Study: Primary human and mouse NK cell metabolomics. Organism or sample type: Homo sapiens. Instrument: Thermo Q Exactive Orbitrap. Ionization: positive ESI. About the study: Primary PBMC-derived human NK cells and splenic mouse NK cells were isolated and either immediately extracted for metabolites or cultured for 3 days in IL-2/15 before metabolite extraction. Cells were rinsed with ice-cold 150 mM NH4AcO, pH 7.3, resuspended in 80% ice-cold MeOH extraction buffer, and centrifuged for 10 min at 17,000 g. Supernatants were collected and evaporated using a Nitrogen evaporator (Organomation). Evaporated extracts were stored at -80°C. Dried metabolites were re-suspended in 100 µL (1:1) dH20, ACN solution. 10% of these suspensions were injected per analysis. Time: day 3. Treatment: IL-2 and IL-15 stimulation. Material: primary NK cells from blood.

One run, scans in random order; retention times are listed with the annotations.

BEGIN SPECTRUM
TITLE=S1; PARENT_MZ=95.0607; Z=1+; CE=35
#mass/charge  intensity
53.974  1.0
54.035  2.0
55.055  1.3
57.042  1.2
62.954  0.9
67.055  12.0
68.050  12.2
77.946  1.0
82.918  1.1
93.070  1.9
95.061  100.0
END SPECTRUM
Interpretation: Ion C5H7N2+, likely [M+H]+ of C5H6N2; structure open. tR 13.0 min.
Peak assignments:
54.035: C3H4N+ (C2H3N lost)
55.055: C4H7+ (CN2 lost)
68.050: C4H6N+ (HCN lost)
95.061: precursor
Candidates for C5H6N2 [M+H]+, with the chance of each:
2-methylpyrazine, Cc1cnccn1 (0.20)
something else (0.80)

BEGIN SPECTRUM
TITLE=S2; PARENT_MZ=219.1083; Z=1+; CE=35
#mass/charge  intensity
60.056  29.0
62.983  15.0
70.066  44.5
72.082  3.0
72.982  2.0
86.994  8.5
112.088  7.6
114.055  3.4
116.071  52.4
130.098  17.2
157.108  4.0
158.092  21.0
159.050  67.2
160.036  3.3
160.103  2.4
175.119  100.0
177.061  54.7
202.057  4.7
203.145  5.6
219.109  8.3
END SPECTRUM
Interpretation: Ion C7H15N4O4+, likely [M+H]+ of C7H14N4O4; structure open. tR 12.3 min.
Peak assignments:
70.066: C4H8N+
112.088: C5H10N3+
116.071: C5H10NO2+
130.098: C5H12N3O+ (C2H3NO3 lost)
158.092: C6H12N3O2+ (CH3NO2 lost)
175.119: C6H15N4O2+ (CO2 lost)
219.109: precursor
Candidates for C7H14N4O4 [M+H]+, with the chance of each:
2-(carboxyamino)-5-(diaminomethylideneamino)pentanoic acid, NC(N)=NCCCC(NC(=O)O)C(=O)O (in silico) (0.09)
N=C(NCCCC(N)C(=O)O)NC(=O)O (in silico) (0.07)
N=C(N)N(CCCC(N)C(=O)O)C(=O)O (in silico) (0.03)
something else (0.81)

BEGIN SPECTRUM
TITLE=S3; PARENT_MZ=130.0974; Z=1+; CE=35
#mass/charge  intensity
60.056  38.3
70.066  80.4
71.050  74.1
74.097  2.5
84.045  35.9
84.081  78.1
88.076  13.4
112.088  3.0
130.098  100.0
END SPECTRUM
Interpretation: Ion C5H12N3O+, likely [M+H]+ of C5H11N3O; structure open. tR 12.2 min.
Peak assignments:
70.066: C4H8N+ (CH4N2O lost)
71.050: C4H7O+ (CH5N3 lost)
84.045: C4H6NO+ (CH6N2 lost)
88.076: C4H10NO+ (CH2N2 lost)
130.098: precursor
Candidates, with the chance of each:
4-guanidinobutanal, N=C(N)NCCCC=O as [M+H]+ (0.18)
1-(diaminomethylidene)pyrrolidin-1-ium-2-ol, NC(N)=[N+]1CCCC1O as [M+H]+ (0.11)
something else (0.71)

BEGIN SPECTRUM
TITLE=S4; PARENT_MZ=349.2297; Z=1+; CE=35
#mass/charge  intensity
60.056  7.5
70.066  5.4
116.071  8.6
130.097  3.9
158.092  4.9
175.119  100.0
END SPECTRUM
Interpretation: Composition C12H29N8O4+; not identified further. tR 12.2 min.
Peak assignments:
70.066: C4H8N+
116.071: C5H10NO2+
158.092: C6H12N3O2+
175.119: C6H15N4O2+

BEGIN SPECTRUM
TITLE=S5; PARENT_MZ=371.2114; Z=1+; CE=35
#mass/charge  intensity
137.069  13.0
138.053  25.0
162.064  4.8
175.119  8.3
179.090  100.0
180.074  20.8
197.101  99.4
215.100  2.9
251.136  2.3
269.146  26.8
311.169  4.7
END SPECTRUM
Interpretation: Composition C12H28N8NaO4+; not identified further. tR 12.2 min.
Peak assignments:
162.064: C6H9N3NaO+
175.119: C6H15N4O2+

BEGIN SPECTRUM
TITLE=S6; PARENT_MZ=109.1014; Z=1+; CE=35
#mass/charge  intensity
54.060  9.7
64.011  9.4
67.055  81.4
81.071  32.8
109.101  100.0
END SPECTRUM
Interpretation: Composition C8H13+; not identified further. tR 14.6 min.
Peak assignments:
67.055: C5H7+ (C3H6 lost)
81.071: C6H9+ (C2H4 lost)
109.101: precursor

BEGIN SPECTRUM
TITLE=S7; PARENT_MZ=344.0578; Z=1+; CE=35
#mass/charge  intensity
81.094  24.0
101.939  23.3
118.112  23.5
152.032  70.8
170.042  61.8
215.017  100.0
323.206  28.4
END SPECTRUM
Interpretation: Ion C11H15NNaO10+, likely [M+Na]+ of C11H15NO10; structure open. tR 12.6 min.
Peak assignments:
152.032: C5H7NNaO3+
170.042: C5H9NNaO4+
215.017: C6H8NaO7+
Candidates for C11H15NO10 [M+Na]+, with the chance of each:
O=C(O)CCC(NC(=O)CC(O)(CC(=O)O)C(=O)O)C(=O)O (0.16)
O=C(O)CCC(NC(=O)C(O)(CC(=O)O)CC(=O)O)C(=O)O (0.05)
NC(CCC(=O)OC(CC(=O)O)(CC(=O)O)C(=O)O)C(=O)O (0.05)
NC(CCC(=O)O)C(=O)OC(CC(=O)O)(CC(=O)O)C(=O)O (0.04)
something else (0.70)

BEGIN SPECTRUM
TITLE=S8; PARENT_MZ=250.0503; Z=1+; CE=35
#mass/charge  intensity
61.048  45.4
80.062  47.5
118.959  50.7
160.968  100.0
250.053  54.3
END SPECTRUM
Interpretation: Composition C7H17KNO4S+; not identified further. This ion alone may not settle the call. tR 15.3 min.
Peak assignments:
160.968: C3H6KO3S+ (C4H11NO lost)
250.053: precursor

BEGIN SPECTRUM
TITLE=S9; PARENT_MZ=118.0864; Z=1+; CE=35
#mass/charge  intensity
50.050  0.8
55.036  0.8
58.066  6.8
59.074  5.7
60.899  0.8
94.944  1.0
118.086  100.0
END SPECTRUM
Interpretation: Composition C5H12NO2+; not identified further. tR 12.9 min.
Peak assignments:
58.066: C3H8N+ (C2H4O2 lost)
118.086: precursor

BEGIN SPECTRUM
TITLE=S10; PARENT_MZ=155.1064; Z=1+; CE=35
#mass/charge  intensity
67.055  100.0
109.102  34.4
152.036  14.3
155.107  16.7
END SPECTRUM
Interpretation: Composition C9H15O2+; not identified further. tR 16.2 min.
Peak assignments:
67.055: C5H7+ (C4H8O2 lost)
109.102: C8H13+ (CH2O2 lost)
155.107: precursor

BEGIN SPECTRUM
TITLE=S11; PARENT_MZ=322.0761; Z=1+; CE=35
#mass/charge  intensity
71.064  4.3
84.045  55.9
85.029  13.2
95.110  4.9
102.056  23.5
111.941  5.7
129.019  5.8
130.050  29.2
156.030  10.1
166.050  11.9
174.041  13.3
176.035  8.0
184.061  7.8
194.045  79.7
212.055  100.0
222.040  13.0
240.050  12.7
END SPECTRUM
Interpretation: Ion C11H16NO10+, likely [M+H]+ of C11H15NO10; structure open. tR 12.6 min.
Peak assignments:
84.045: C4H6NO+
85.029: C4H5O2+
102.056: C4H8NO2+
129.019: C5H5O4+
130.050: C5H8NO3+
156.030: C6H6NO4+
166.050: C8H8NO3+
174.041: C6H8NO5+
176.035: C9H6NO3+
184.061: C8H10NO4+
194.045: C9H8NO4+
212.055: C9H10NO5+
222.040: C10H8NO5+
240.050: C10H10NO6+ (CH6O4 lost)
Candidates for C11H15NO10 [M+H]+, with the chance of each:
O=C(O)CCC(NC(=O)CC(O)(CC(=O)O)C(=O)O)C(=O)O (0.30)
O=C(O)CCC(NC(=O)C(O)(CC(=O)O)CC(=O)O)C(=O)O (0.23)
NC(CCC(=O)O)C(=O)OC(CC(=O)O)(CC(=O)O)C(=O)O (0.05)
something else (0.42)

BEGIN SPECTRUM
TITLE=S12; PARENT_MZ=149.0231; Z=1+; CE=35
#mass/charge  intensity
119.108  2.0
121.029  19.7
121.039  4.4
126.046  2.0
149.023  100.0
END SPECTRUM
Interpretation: Composition C8H5O3+; not identified further. tR 13.0 min.
Peak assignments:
121.029: C7H5O2+ (CO lost)
149.023: precursor

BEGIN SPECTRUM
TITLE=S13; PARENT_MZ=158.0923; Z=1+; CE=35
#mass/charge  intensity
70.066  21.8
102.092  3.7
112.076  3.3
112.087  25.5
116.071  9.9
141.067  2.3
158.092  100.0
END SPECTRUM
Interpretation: Ion C6H12N3O2+, likely [M+H]+ of C6H11N3O2; structure open. tR 12.5 min.
Peak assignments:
70.066: C4H8N+ (C2H4N2O2 lost)
102.092: C5H12NO+ (CN2O lost)
112.087: C5H10N3+ (CH2O2 lost)
116.071: C5H10NO2+ (CH2N2 lost)
141.067: C6H9N2O2+ (NH3 lost)
158.092: precursor
Candidates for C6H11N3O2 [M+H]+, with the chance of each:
NC1=NCCCC(C(=O)O)N1 (0.18)
something else (0.82)
